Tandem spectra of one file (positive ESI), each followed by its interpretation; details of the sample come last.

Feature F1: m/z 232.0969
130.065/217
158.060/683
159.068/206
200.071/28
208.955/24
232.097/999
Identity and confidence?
C13H14NO3+; most likely C13H13NO3 as [M+H]+. No structure assigned. Elutes at 2.7 min.
Annotated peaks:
  130.065: C9H8N+
  158.060: C10H8NO+
  159.068: C10H9NO+•
  200.071: C12H10NO2+
  232.097: precursor

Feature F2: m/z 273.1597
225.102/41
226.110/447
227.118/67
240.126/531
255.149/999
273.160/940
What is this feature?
C16H21N2O2+; most likely C16H20N2O2 as [M+H]+. No structure assigned. Elutes at 3.2 min.
Annotated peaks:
  225.102: C14H13N2O+
  226.110: C14H14N2O+•
  227.118: C14H15N2O+
  240.126: C15H16N2O+•
  255.149: C16H19N2O+
  273.160: precursor

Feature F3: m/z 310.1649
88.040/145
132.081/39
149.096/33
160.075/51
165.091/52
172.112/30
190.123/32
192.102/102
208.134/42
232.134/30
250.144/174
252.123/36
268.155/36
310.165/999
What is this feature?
Composition C16H24NO5+; not identified further. Elutes at 3.3 min.
Annotated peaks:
  88.040: C3H6NO2+
  132.081: C9H10N+
  149.096: C10H13O+
  160.075: C10H10NO+
  165.091: C10H13O2+
  172.112: C12H14N+
  190.123: C12H16NO+
  192.102: C11H14NO2+
  208.134: C12H18NO2+
  232.134: C14H18NO2+
  250.144: C14H20NO3+
  252.123: C13H18NO4+
  268.155: C14H22NO4+
  310.165: precursor

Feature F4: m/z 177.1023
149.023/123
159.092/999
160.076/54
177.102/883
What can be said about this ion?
Composition C10H13N2O+; not identified further. Elutes at 3.6 min.
Candidates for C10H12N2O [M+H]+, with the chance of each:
  18% 3-(1H-benzimidazol-2-yl)propan-1-ol, OCCCc1nc2ccccc2[nH]1
  82% none of these
Annotated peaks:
  159.092: C10H11N2+
  160.076: C10H10NO+
  177.102: precursor

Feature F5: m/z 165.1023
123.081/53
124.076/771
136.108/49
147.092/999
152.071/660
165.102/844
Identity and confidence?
Composition C9H13N2O+; not identified further. Likely class: Pyridines and derivatives. Elutes at 4.2 min.
Annotated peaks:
  123.081: C8H11O+
  124.076: C7H10NO+
  147.092: C9H11N2+
  165.102: precursor

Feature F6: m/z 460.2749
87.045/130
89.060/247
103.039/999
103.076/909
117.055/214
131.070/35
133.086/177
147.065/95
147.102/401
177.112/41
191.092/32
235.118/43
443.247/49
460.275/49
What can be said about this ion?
C19H42NO11+; most likely C19H38O11 as [M+NH4]+. No structure assigned. Likely class: Carboxylic acids and derivatives. Elutes at 4.5 min.
Candidates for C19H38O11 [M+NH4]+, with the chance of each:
  11% O=C(O)CCOCCOCCOCCOCCOCCOCCOCCOCCO
  9% COC(=O)COCCOCCOCCOCCOCCOCCOCCOCCO
  80% none of these
Annotated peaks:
  87.045: C4H7O2+
  89.060: C4H9O2+
  103.039: C4H7O3+
  103.076: C5H11O2+
  117.055: C5H9O3+
  133.086: C6H13O3+
  147.065: C6H11O4+
  147.102: C7H15O3+
  177.112: C8H17O4+
  235.118: C10H19O6+
  460.275: precursor

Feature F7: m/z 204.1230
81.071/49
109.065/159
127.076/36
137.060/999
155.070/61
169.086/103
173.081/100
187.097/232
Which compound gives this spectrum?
Composition C9H18NO4+; not identified further. Elutes at 4.6 min.
Annotated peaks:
  81.071: C6H9+
  109.065: C7H9O+
  137.060: C8H9O2+
  155.070: C8H11O3+
  169.086: C9H13O3+
  173.081: C8H13O4+
  187.097: C9H15O4+

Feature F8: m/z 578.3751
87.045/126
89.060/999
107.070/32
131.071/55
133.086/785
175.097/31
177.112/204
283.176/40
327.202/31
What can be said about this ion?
C25H56NO13+; most likely C25H52O13 as [M+NH4]+. No structure assigned. Likely class: Organooxygen compounds. Elutes at 4.8 min.
Candidates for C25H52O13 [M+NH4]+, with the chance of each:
  30% COCCOCCOCCOCCOCCOCCOCCOCCOCCOCCOCCOCCO
  13% CC(O)COCCOCCOCCOCCOCCOCCOCCOCCOCCOCCOCCO
  4% OCCCOCCOCCOCCOCCOCCOCCOCCOCCOCCOCCOCCO (in silico)
  53% none of these
Annotated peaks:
  87.045: C4H7O2+
  89.060: C4H9O2+
  131.071: C6H11O3+
  133.086: C6H13O3+
  177.112: C8H17O4+
  283.176: C12H27O7+

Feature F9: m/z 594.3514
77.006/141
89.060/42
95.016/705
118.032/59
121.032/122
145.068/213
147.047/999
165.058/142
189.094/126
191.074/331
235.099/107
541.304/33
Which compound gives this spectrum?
Unassigned. Elutes at 4.8 min.

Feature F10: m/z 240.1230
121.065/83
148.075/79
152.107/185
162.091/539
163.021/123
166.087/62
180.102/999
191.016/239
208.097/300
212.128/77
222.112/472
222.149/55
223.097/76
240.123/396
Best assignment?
Composition C12H18NO4+; not identified further. Elutes at 4.8 min.
Annotated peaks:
  121.065: C8H9O+
  148.075: C9H10NO+
  152.107: C9H14NO+
  162.091: C10H12NO+
  166.087: C9H12NO2+
  180.102: C10H14NO2+
  208.097: C11H14NO3+
  212.128: C11H18NO3+
  222.112: C12H16NO3+
  223.097: C12H15O4+
  240.123: precursor

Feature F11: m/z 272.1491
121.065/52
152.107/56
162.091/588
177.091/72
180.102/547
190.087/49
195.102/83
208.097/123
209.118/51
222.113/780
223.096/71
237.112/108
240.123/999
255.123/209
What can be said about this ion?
Composition C13H22NO5+; not identified further. Elutes at 4.8 min.
Annotated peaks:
  121.065: C8H9O+
  152.107: C9H14NO+
  162.091: C10H12NO+
  177.091: C11H13O2+
  180.102: C10H14NO2+
  190.087: C11H12NO2+
  195.102: C11H15O3+
  208.097: C11H14NO3+
  209.118: C12H17O3+
  222.113: C12H16NO3+
  223.096: C12H15O4+
  237.112: C13H17O4+
  240.123: C12H18NO4+
  255.123: C13H19O5+

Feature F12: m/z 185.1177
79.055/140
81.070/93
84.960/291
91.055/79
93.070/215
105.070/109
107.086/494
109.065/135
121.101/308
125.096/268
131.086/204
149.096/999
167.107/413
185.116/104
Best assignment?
Composition C10H17O3+; not identified further. Elutes at 4.9 min.
Annotated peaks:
  79.055: C6H7+
  81.070: C6H9+
  91.055: C7H7+
  93.070: C7H9+
  105.070: C8H9+
  107.086: C8H11+
  109.065: C7H9O+
  121.101: C9H13+
  125.096: C8H13O+
  131.086: C10H11+
  149.096: C10H13O+
  167.107: C10H15O2+
  185.116: precursor

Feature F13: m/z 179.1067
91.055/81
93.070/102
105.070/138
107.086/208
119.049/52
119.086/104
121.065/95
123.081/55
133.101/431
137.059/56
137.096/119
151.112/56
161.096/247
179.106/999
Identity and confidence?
Composition C11H15O2+; not identified further. Possibly formed in the source. Elutes at 4.9 min.
Annotated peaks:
  91.055: C7H7+
  93.070: C7H9+
  105.070: C8H9+
  107.086: C8H11+
  119.049: C8H7O+
  119.086: C9H11+
  121.065: C8H9O+
  123.081: C8H11O+
  133.101: C10H13+
  137.059: C8H9O2+
  137.096: C9H13O+
  151.112: C10H15O+
  161.096: C11H13O+
  179.106: precursor

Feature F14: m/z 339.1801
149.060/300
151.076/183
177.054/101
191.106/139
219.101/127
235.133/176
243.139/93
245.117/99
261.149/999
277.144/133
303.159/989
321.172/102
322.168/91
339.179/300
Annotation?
C18H27O6+; most likely C18H26O6 as [M+H]+. No structure assigned. Elutes at 4.9 min.
Annotated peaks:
  149.060: C9H9O2+
  151.076: C9H11O2+
  177.054: C10H9O3+
  191.106: C12H15O2+
  219.101: C13H15O3+
  235.133: C14H19O3+
  243.139: C16H19O2+
  261.149: C16H21O3+
  277.144: C16H21O4+
  303.159: C18H23O4+
  321.172: C18H25O5+
  339.179: precursor

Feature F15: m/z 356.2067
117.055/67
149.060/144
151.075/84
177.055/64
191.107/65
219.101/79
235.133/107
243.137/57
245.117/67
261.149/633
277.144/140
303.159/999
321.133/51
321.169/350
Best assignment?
C18H30NO6+; most likely C18H26O6 as [M+NH4]+. No structure assigned. Elutes at 4.9 min.
Annotated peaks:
  117.055: C5H9O3+
  149.060: C9H9O2+
  151.075: C9H11O2+
  177.055: C10H9O3+
  191.107: C12H15O2+
  235.133: C14H19O3+
  261.149: C16H21O3+
  277.144: C16H21O4+
  303.159: C18H23O4+

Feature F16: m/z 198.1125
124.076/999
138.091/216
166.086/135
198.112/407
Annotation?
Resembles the [M+H-2H2O]+ spectrum of pantothenic acid (CC(C)(CO)C(O)C(=O)NCCC(=O)O, m/z 184.0968); the precursor differs by +CH2. That gives C10H16NO3+. Treat the relationship as a lead only. Elutes at 5.0 min.
Annotated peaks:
  124.076: C7H10NO+
  138.091: C8H12NO+
  166.086: C9H12NO2+
  198.112: precursor

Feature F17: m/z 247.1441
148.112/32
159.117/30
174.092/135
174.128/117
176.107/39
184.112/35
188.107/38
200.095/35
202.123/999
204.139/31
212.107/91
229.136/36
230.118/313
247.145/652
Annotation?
Composition C14H19N2O2+; not identified further. Elutes at 5.0 min.
Annotated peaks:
  174.092: C11H12NO+
  174.128: C12H16N+
  202.123: C13H16NO+
  212.107: C14H14NO+
  230.118: C14H16NO2+
  247.145: precursor

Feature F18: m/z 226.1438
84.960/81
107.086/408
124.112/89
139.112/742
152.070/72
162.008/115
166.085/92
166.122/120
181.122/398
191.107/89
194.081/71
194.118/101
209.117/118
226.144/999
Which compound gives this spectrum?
C12H20NO3+; most likely C12H19NO3 as [M+H]+. No structure assigned. Elutes at 5.0 min.
Annotated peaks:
  107.086: C8H11+
  124.112: C8H14N+
  139.112: C9H15O+
  152.070: C8H10NO2+
  166.122: C10H16NO+
  181.122: C11H17O2+
  191.107: C12H15O2+
  194.118: C11H16NO2+
  209.117: C12H17O3+
  226.144: precursor

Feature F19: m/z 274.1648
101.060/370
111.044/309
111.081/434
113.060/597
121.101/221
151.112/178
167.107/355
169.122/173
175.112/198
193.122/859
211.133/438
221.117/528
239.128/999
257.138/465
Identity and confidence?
Composition C13H24NO5+; not identified further. Elutes at 5.0 min.
Annotated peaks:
  101.060: C5H9O2+
  111.044: C6H7O2+
  111.081: C7H11O+
  113.060: C6H9O2+
  121.101: C9H13+
  151.112: C10H15O+
  167.107: C10H15O2+
  169.122: C10H17O2+
  175.112: C12H15O+
  193.122: C12H17O2+
  211.133: C12H19O3+
  221.117: C13H17O3+
  239.128: C13H19O4+
  257.138: C13H21O5+

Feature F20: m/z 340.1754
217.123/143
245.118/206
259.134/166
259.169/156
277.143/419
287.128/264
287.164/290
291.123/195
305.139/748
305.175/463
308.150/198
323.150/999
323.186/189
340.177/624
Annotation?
C17H26NO6+; most likely C17H22O6 as [M+NH4]+. No structure assigned. Elutes at 5.0 min.
Annotated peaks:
  217.123: C14H17O2+
  245.118: C15H17O3+
  259.134: C16H19O3+
  277.143: C16H21O4+
  287.128: C17H19O4+
  291.123: C16H19O5+
  305.139: C17H21O5+
  308.150: C16H22NO5+
  323.150: C17H23O6+
  340.177: precursor

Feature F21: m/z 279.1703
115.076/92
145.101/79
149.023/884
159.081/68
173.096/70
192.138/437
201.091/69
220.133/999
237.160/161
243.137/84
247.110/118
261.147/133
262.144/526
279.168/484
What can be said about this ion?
Composition C15H23N2O3+; not identified further. Elutes at 5.1 min.
Annotated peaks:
  115.076: C6H11O2+
  145.101: C11H13+
  149.023: C8H5O3+
  159.081: C11H11O+
  173.096: C12H13O+
  192.138: C12H18NO+
  201.091: C13H13O2+
  220.133: C13H18NO2+
  237.160: C13H21N2O2+
  262.144: C15H20NO3+
  279.168: precursor

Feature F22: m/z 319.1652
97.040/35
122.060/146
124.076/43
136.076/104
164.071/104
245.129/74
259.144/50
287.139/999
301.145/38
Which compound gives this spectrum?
Composition C17H23N2O4+; not identified further. Elutes at 5.1 min.
Annotated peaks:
  122.060: C7H8NO+
  124.076: C7H10NO+
  136.076: C8H10NO+
  164.071: C9H10NO2+
  245.129: C14H17N2O2+
  287.139: C16H19N2O3+

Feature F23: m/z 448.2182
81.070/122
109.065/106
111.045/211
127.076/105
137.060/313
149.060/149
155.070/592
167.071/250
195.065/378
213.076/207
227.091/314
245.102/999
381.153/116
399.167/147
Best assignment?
C20H34NO10+; most likely C20H30O10 as [M+NH4]+. No structure assigned. Elutes at 5.1 min.
Annotated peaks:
  81.070: C6H9+
  109.065: C7H9O+
  111.045: C6H7O2+
  127.076: C7H11O2+
  137.060: C8H9O2+
  149.060: C9H9O2+
  155.070: C8H11O3+
  167.071: C9H11O3+
  195.065: C10H11O4+
  213.076: C10H13O5+
  227.091: C11H15O5+
  245.102: C11H17O6+
  399.167: C19H27O9+

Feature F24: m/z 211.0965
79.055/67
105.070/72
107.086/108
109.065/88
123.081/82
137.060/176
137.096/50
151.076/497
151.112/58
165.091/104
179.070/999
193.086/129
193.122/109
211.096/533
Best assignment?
C11H15O4+; most likely C11H14O4 as [M+H]+. No structure assigned. Elutes at 5.1 min.
Annotated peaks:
  79.055: C6H7+
  105.070: C8H9+
  107.086: C8H11+
  109.065: C7H9O+
  123.081: C8H11O+
  137.060: C8H9O2+
  137.096: C9H13O+
  151.076: C9H11O2+
  165.091: C10H13O2+
  179.070: C10H11O3+
  193.086: C11H13O3+
  211.096: precursor

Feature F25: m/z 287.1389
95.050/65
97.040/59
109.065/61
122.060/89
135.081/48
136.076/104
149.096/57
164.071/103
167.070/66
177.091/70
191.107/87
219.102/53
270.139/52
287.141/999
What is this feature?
Precursor ion composition C16H19N2O3+; no structure assigned. May be an in-source fragment of F22. Elutes at 5.1 min.
Annotated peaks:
  95.050: C6H7O+
  97.040: C4H5N2O+
  109.065: C7H9O+
  122.060: C7H8NO+
  135.081: C9H11O+
  136.076: C8H10NO+
  149.096: C10H13O+
  164.071: C9H10NO2+
  167.070: C9H11O3+
  177.091: C11H13O2+
  191.107: C12H15O2+
  219.102: C13H15O3+
  287.141: precursor

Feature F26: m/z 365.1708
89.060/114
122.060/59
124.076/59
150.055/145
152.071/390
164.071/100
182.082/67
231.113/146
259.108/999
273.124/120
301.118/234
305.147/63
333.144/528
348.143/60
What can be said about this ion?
C18H25N2O6+; most likely C18H24N2O6 as [M+H]+. No structure assigned. Elutes at 5.2 min.
Annotated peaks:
  89.060: C4H9O2+
  122.060: C7H8NO+
  124.076: C7H10NO+
  150.055: C8H8NO2+
  152.071: C8H10NO2+
  164.071: C9H10NO2+
  182.082: C9H12NO3+
  231.113: C13H15N2O2+
  259.108: C14H15N2O3+
  273.124: C15H17N2O3+
  333.144: C17H21N2O5+

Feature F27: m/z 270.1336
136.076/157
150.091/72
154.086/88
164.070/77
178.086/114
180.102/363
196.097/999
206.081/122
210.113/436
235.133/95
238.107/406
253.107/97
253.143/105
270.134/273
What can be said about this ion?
Composition C13H20NO5+; not identified further. Elutes at 5.2 min.
Annotated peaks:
  136.076: C8H10NO+
  150.091: C9H12NO+
  154.086: C8H12NO2+
  164.070: C9H10NO2+
  178.086: C10H12NO2+
  180.102: C10H14NO2+
  196.097: C10H14NO3+
  206.081: C11H12NO3+
  210.113: C11H16NO3+
  238.107: C12H16NO4+
  253.107: C13H17O5+
  270.134: precursor

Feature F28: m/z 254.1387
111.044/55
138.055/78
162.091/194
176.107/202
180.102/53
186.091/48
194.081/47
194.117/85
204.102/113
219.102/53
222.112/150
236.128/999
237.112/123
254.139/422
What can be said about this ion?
Composition C13H20NO4+; not identified further. Elutes at 5.2 min.
Annotated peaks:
  111.044: C6H7O2+
  138.055: C7H8NO2+
  162.091: C10H12NO+
  176.107: C11H14NO+
  180.102: C10H14NO2+
  186.091: C12H12NO+
  204.102: C12H14NO2+
  219.102: C13H15O3+
  236.128: C13H18NO3+
  254.139: precursor

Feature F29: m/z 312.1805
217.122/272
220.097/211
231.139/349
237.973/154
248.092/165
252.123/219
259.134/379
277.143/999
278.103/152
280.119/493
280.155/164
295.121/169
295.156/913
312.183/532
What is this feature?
Composition C16H26NO5+; not identified further. Elutes at 5.3 min.
Annotated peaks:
  217.122: C14H17O2+
  231.139: C15H19O2+
  259.134: C16H19O3+
  277.143: C16H21O4+
  280.155: C15H22NO4+
  312.183: precursor

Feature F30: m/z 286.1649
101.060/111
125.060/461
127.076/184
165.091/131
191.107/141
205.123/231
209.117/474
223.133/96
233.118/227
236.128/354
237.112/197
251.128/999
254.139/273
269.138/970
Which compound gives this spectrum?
Composition C14H24NO5+; not identified further. Elutes at 5.3 min.
Annotated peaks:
  101.060: C5H9O2+
  125.060: C7H9O2+
  127.076: C7H11O2+
  165.091: C10H13O2+
  191.107: C12H15O2+
  205.123: C13H17O2+
  209.117: C12H17O3+
  223.133: C13H19O3+
  233.118: C14H17O3+
  236.128: C13H18NO3+
  237.112: C13H17O4+
  251.128: C14H19O4+
  254.139: C13H20NO4+
  269.138: C14H21O5+

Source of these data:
Source given for the study: environmental samples
MS platform: Q Exactive
Preparation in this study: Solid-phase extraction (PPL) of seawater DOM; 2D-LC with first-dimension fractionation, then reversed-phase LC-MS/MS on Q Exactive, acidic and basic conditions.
Material: seawater dissolved organic matter
Method: acidic mobile phase
Setting: surface seawater, pier
Data set: 2D-DOM I
